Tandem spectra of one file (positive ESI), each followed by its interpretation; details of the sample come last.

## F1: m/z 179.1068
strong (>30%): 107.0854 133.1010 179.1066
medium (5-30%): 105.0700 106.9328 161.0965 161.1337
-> The ion is C11H15O2+. Retention time: 2.5 min.
Fragment ions: 105.0700 C8H9+ (loss of C3H6O2) | 107.0854 C8H11+ (loss of C3H4O2) | 133.1010 C10H13+ (loss of CH2O2) | 161.0965 C11H13O+ (loss of H2O) | 179.1066 C11H15O2+ precursor

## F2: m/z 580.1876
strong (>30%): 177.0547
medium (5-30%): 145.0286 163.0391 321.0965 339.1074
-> Likely formula C23H30O16 ([M+NH4]+, ion C23H34NO16+). This ion alone may not settle the call. Retention time: 2.2 min.
Fragment ions: 145.0286 C9H5O2+ | 163.0391 C9H7O3+ | 177.0547 C10H9O3+ | 321.0965 C16H17O7+ | 339.1074 C16H19O8+

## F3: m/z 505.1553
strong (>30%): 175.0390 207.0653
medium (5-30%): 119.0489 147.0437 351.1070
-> The ion is C21H29O14+. Likely class: Fatty Acyls. Retention time: 2.1 min.
Fragment ions: 119.0489 C8H7O+ | 147.0437 C9H7O2+ | 175.0390 C10H7O3+ | 207.0653 C11H11O4+ | 351.1070 C17H19O8+

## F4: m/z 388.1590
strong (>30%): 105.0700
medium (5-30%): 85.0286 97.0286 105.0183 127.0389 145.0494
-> Likely formula C17H22O9 ([M+NH4]+, ion C17H26NO9+). Retention time: 2.6 min.
Structure candidates for C17H22O9 [M+NH4]+, most likely first: CC(OC1OC(COC(=O)CC(=O)O)C(O)C(O)C1O)c1ccccc1 (in silico) 19% | O=C(O)CC(=O)OCC1OC(OCCc2ccccc2)C(O)C(O)C1O (in silico) 3% | not listed 78%
Fragment ions: 85.0286 C4H5O2+ | 97.0286 C5H5O2+ | 105.0183 C3H5O4+ | 105.0700 C8H9+ | 127.0389 C6H7O3+ | 145.0494 C6H9O4+

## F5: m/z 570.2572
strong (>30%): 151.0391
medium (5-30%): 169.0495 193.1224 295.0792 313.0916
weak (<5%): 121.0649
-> Likely formula C27H36O12 ([M+NH4]+, ion C27H40NO12+). Likely class: Tannins. Retention time: 2.6 min.
Structure candidates for C27H36O12 [M+NH4]+, most likely first: COc1cc(C(=O)OCC2OC(OC(C)C=CC3(O)C4(C)COC3(C)CC(=O)C4)C(O)C(O)C2O)ccc1O (in silico) 20% | not listed 80%
Fragment ions: 121.0649 C8H9O+ | 151.0391 C8H7O3+ | 169.0495 C8H9O4+ | 193.1224 C12H17O2+ | 313.0916 C14H17O8+

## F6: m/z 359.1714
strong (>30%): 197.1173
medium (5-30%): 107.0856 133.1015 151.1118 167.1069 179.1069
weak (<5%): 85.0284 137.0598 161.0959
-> Likely formula C17H26O8 ([M+H]+, ion C17H27O8+). Retention time: 2.2 min.
Fragment ions: 85.0284 C4H5O2+ | 107.0856 C8H11+ | 133.1015 C10H13+ | 151.1118 C10H15O+ | 167.1069 C10H15O2+ | 179.1069 C11H15O2+ | 197.1173 C11H17O3+

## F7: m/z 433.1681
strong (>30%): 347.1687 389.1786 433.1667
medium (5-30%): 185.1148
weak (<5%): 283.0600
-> Likely formula C17H30O11 ([M+Na]+, ion C17H30NaO11+). Retention time: 2.6 min.
Fragment ions: 185.1148 C8H18NaO3+ | 347.1687 C14H28NaO8+ (loss of C3H2O3) | 389.1786 C16H30NaO9+ (loss of CO2) | 433.1667 C17H30NaO11+ precursor

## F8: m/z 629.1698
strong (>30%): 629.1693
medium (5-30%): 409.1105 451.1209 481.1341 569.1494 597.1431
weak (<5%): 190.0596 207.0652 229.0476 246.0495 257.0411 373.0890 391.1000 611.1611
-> Likely formula C25H34O17 ([M+Na]+, ion C25H34NaO17+). Retention time: 2.3 min.
Fragment ions: 190.0596 C9H11NaO3+• | 207.0652 C11H11O4+ | 229.0476 C11H10NaO4+ | 257.0411 C12H10NaO5+ | 373.0890 C17H18NaO8+ | 391.1000 C17H20NaO9+ | 409.1105 C17H22NaO10+ | 451.1209 C19H24NaO11+ | 481.1341 C22H25O12+ | 597.1431 C24H30NaO16+ (loss of CH4O) | 611.1611 C25H32NaO16+ (loss of H2O) | 629.1693 C25H34NaO17+ precursor

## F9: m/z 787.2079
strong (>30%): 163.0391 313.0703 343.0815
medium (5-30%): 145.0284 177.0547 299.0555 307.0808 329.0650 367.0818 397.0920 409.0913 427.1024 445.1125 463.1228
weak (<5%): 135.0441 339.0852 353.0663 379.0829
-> Likely formula C37H38O19 ([M+H]+, ion C37H39O19+). Likely class: Flavonoids. Retention time: 2.5 min.
Structure candidates for C37H38O19 [M+H]+, most likely first: COc1cc(-c2cc(=O)c3c(O)c(C4OC(CO)C(O)C(O)C4OC4OC(COC(=O)C=Cc5ccc(O)c(O)c5)C(O)C(O)C4O)c(O)cc3o2)ccc1O (in silico) 9% | COc1cc2oc(-c3ccc(O)c(O)c3)cc(=O)c2c(O)c1C1OC(CO)C(O)C(O)C1OC1OC(COC(=O)C=Cc2ccc(O)c(O)c2)C(O)C(O)C1O (in silico) 6% | not listed 85%
Fragment ions: 135.0441 C8H7O2+ | 145.0284 C9H5O2+ | 163.0391 C9H7O3+ | 177.0547 C10H9O3+ | 299.0555 C16H11O6+ | 307.0808 C15H15O7+ | 313.0703 C17H13O6+ | 329.0650 C17H13O7+ | 339.0852 C19H15O6+ | 343.0815 C18H15O7+ | 353.0663 C19H13O7+ | 367.0818 C20H15O7+ | 379.0829 C21H15O7+ | 397.0920 C21H17O8+ | 409.0913 C22H17O8+ | 427.1024 C22H19O9+ | 445.1125 C22H21O10+ | 463.1228 C22H23O11+

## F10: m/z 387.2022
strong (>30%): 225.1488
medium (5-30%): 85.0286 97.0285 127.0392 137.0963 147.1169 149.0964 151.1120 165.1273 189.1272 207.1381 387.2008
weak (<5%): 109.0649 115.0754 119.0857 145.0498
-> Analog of Megastigm-5-en-4-one 9-glucoside (CC1=C(CCC(C)OC2OC(CO)C(O)C(O)C2O)C(C)(C)CCC1=O); mass difference +13.9793, +O -H2. (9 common, 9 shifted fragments) That gives C19H30O8 ([M+H]+). The formula is firmer than the structure. Retention time: 2.1 min.
Fragment ions: 85.0286 C4H5O2+ | 97.0285 C5H5O2+ | 109.0649 C7H9O+ | 119.0857 C9H11+ | 127.0392 C6H7O3+ | 137.0963 C9H13O+ | 145.0498 C6H9O4+ | 147.1169 C11H15+ | 149.0964 C10H13O+ | 165.1273 C11H17O+ | 189.1272 C13H17O+ | 207.1381 C13H19O2+ | 225.1488 C13H21O3+ | 387.2008 C19H31O8+ precursor

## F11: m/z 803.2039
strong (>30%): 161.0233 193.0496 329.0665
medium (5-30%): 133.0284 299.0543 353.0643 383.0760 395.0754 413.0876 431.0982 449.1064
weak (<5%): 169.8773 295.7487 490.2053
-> Likely formula C37H38O20 ([M+H]+, ion C37H39O20+). Retention time: 2.3 min.
Fragment ions: 133.0284 C8H5O2+ | 161.0233 C9H5O3+ | 193.0496 C10H9O4+ | 299.0543 C16H11O6+ | 329.0665 C17H13O7+ | 353.0643 C19H13O7+ | 383.0760 C20H15O8+ | 395.0754 C21H15O8+ | 413.0876 C21H17O9+ | 431.0982 C21H19O10+ | 449.1064 C21H21O11+

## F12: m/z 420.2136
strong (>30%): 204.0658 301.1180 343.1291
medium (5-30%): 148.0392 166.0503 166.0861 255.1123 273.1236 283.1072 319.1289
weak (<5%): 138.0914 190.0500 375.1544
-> The ion is C21H30N3O6+. Retention time: 2.7 min.
Fragment ions: 148.0392 C8H6NO2+ | 166.0503 C8H8NO3+ | 166.0861 C9H12NO2+ | 190.0500 C10H8NO3+ | 204.0658 C11H10NO3+ | 255.1123 C15H15N2O2+ | 273.1236 C15H17N2O3+ | 301.1180 C16H17N2O4+ | 319.1289 C16H19N2O5+ | 343.1291 C18H19N2O5+ (loss of C3H11NO)

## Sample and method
Organism or sample type: Cucumis melo
Mass spectrometer: Q Exactive
Study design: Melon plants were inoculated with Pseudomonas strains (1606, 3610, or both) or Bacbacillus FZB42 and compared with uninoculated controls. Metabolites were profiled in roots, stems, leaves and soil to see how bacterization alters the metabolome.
Treatment: Bacillus FZB42
Material: leaf 3
Project: bacterized plants
